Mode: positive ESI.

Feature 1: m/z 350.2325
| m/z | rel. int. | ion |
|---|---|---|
| 131.0856 | 100 | C10H11+ |
| 171.1168 | 86 | C13H15+ |
| 251.1791 | 86 | C19H23+ |
| 133.1013 | 81 | C10H13+ |
| 95.0860 | 72 | C7H11+ |
| 93.0704 | 68 | C7H9+ |
| 193.0860 | 64 | C11H13O3+ |
| 297.1848 | 61 | C20H25O2+ |
| 91.0547 | 60 | C7H7+ |
| 145.1012 | 59 | C11H13+ |
| 117.0701 | 56 | C9H9+ |
| 155.0703 | 56 | C8H11O3+ |
| 129.0700 | 55 | C10H9+ |
| 143.0856 | 52 | C11H11+ |
Result: C20H32NO4+; most likely C20H28O4 as [M+NH4]+. No structure assigned. Estimated probability 0.96. Eluted at 553 s.

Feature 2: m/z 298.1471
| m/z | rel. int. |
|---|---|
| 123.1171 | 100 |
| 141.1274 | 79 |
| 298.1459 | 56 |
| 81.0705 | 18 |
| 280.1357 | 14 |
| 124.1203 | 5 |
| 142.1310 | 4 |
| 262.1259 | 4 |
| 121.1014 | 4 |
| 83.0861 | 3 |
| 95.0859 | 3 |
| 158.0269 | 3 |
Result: Not annotated. Eluted at 586 s.

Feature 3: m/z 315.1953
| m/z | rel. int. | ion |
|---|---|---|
| 171.1168 | 100 | C13H15+ |
| 251.1793 | 92 | C19H23+ |
| 297.1847 | 91 |  |
| 315.1953 | 73 | precursor |
| 155.0702 | 64 | C8H11O3+ |
| 129.0700 | 60 | C10H9+ |
| 95.0860 | 60 | C7H11+ |
| 93.0704 | 58 | C7H9+ |
| 181.1009 | 48 | C14H13+ |
| 209.1324 | 47 | C16H17+ |
| 117.0701 | 46 | C9H9+ |
| 81.0705 | 44 | C6H9+ |
| 143.0856 | 43 | C11H11+ |
| 195.1168 | 40 | C15H15+ |
Result: The ion is C20H27O3+. Estimated probability 1.00. Eluted at 540 s.

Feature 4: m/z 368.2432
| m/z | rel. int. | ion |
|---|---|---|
| 350.2326 | 100 | C20H32NO4+ |
| 156.1020 | 56 | C8H14NO2+ |
| 137.0598 | 43 | C8H9O2+ |
| 276.1957 | 34 | C17H26NO2+ |
| 149.1325 | 29 | C11H17+ |
| 138.0914 | 25 | C8H12NO+ |
| 277.1797 | 17 | C17H25O3+ |
| 225.1847 | 16 | C14H25O2+ |
| 248.2010 | 15 | C16H26NO+ |
| 322.2376 | 15 | C19H32NO3+ |
| 249.1852 | 14 | C16H25O2+ |
| 81.0705 | 13 | C6H9+ |
| 167.1431 | 13 | C11H19O+ |
| 231.1561 | 13 |  |
Result: C20H34NO5+; most likely C20H33NO5 as [M+H]+. No structure assigned. Estimated probability 0.80. Eluted at 568 s.

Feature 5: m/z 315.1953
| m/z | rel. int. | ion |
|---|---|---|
| 315.1953 | 100 | precursor |
| 297.1848 | 87 | C20H25O2+ |
| 251.1793 | 83 | C19H23+ |
| 171.1168 | 80 | C13H15+ |
| 93.0703 | 45 | C7H9+ |
| 155.0703 | 44 | C8H11O3+ |
| 129.0701 | 41 | C10H9+ |
| 193.0859 | 39 | C11H13O3+ |
| 209.1325 | 37 | C16H17+ |
| 117.0702 | 34 | C9H9+ |
| 181.1013 | 33 | C14H13+ |
| 187.1483 | 33 | C14H19+ |
| 143.0856 | 32 | C11H11+ |
| 81.0705 | 32 | C6H9+ |
Result: The ion is C20H27O3+. Estimated probability 1.00. Eluted at 552 s.

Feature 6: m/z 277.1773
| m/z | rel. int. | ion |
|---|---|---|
| 277.1775 | 100 | precursor |
| 235.1693 | 20 | C15H23O2+ |
| 149.0235 | 17 |  |
| 123.0809 | 7 | C8H11O+ |
| 179.1067 | 5 | C11H15O2+ |
| 175.0754 | 3 |  |
| 163.0752 | 3 |  |
| 121.1013 | 2 | C9H13+ |
| 177.1273 | 2 | C12H17O+ |
| 159.1166 | 2 | C12H15+ |
| 105.0703 | 2 | C8H9+ |
| 203.0704 | 2 |  |
| 93.0700 | 2 | C7H9+ |
| 189.0920 | 2 |  |
Result: The ion is C15H26NaO3+. This ion alone may not settle the call. Estimated probability 0.94. Eluted at 557 s.

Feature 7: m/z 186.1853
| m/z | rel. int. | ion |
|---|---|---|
| 186.1854 | 100 | precursor |
| 116.1073 | 20 | C6H14NO+ |
| 121.9664 | 2 |  |
| 102.0921 | 1 |  |
| 144.9822 | 1 |  |
| 84.9604 | 1 |  |
| 81.0706 | 1 |  |
Result: C11H24NO+; most likely C11H23NO as [M+H]+. No structure assigned. Estimated probability 0.98. Eluted at 578 s.
Candidates for C11H23NO [M+H]+, with the chance of each: 4-methyl-N-(2-methylbutyl)pentanamide, CCC(C)CNC(=O)CCC(C)C (0.18); CCC(C)CNC(=O)C(C)C(C)C (in silico) (0.07); N-[(2S)-2-methylbutyl]hexanamide, CCCCCC(=O)NCC(C)CC (0.03); other (0.72)

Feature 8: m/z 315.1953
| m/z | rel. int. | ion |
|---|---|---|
| 171.1167 | 100 | C13H15+ |
| 251.1791 | 97 |  |
| 297.1845 | 92 |  |
| 315.1950 | 86 | precursor |
| 193.0858 | 59 | C11H13O3+ |
| 155.0702 | 57 | C8H11O3+ |
| 93.0703 | 52 | C7H9+ |
| 129.0699 | 48 | C10H9+ |
| 209.1323 | 47 | C16H17+ |
| 117.0700 | 45 | C9H9+ |
| 181.1007 | 42 | C14H13+ |
| 133.1012 | 41 | C10H13+ |
| 187.1480 | 41 | C14H19+ |
| 159.1167 | 37 | C12H15+ |
Result: The ion is C20H27O3+. Estimated probability 1.00. Eluted at 558 s.

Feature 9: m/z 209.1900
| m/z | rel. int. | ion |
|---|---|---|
| 209.1900 | 100 | precursor |
| 153.1274 | 62 | C10H17O+ |
| 125.0963 | 31 | C8H13O+ |
| 95.0860 | 29 | C7H11+ |
| 135.1169 | 28 | C10H15+ |
| 84.9603 | 22 |  |
| 107.0859 | 14 | C8H11+ |
| 109.1015 | 14 | C8H13+ |
| 83.0861 | 14 | C6H11+ |
| 85.1018 | 11 | C6H13+ |
| 167.1431 | 10 | C11H19O+ |
| 121.1014 | 10 | C9H13+ |
| 191.1794 | 8 | C14H23+ |
| 111.0808 | 7 | C7H11O+ |
Result: The ion is C14H25O+. Estimated probability 1.00. Eluted at 563 s.

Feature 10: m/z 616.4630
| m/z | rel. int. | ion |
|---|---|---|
| 117.0913 | 100 | C6H13O2+ |
| 175.1328 | 46 | C9H19O3+ |
| 89.0602 | 21 | C4H9O2+ |
| 233.1746 | 14 | C12H25O4+ |
| 115.0755 | 13 | C6H11O2+ |
| 133.0858 | 12 | C6H13O3+ |
| 87.0447 | 7 | C4H7O2+ |
| 177.1133 | 6 | C8H17O4+ |
| 80.0551 | 5 |  |
| 101.0967 | 5 | C6H13O+ |
| 291.2175 | 5 | C15H31O5+ |
| 102.0682 | 5 |  |
| 99.0810 | 4 |  |
| 221.1392 | 2 |  |
Result: PPG (10), CC(O)COC(C)COC(C)COC(C)COC(C)COC(C)COC(C)COC(C)COC(C)COC(C)CO or a close isomer (C30H62O11, [M+NH4]+). Likely class: Organooxygen compounds. Estimated probability 0.92. Eluted at 540 s.
Candidates for C30H62O11 [M+NH4]+, with the chance of each: PPG (10), CC(O)COC(C)COC(C)COC(C)COC(C)COC(C)COC(C)COC(C)COC(C)COC(C)CO (0.46); CC(O)COC(C)COC(C)COC(C)COC(C)COCC(C)OCC(C)OCC(C)OCC(C)OCC(C)O (0.10); other (0.44)

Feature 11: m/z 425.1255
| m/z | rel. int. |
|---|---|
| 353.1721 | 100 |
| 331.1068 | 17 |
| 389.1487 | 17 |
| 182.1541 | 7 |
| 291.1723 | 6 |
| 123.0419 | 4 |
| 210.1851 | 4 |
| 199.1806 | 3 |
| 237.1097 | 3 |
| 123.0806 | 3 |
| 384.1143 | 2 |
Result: No annotation. Eluted at 566 s.

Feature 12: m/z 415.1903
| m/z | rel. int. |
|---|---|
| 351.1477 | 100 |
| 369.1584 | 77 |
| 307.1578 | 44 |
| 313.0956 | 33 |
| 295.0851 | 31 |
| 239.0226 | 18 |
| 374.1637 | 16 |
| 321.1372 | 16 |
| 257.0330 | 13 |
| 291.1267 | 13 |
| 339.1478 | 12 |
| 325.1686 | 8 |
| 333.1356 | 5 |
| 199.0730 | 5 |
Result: No confident match or formula. Eluted at 543 s.

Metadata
Organism or sample type: Pseudo-nitzschia multiseries
MS platform: Q Exactive
Extract: 20% methanol
Method: Q Exactive, positive mode, top5 DDA
Material: cell extract
Title: Pseudonitzschia Cell Extracts 191228
Accession: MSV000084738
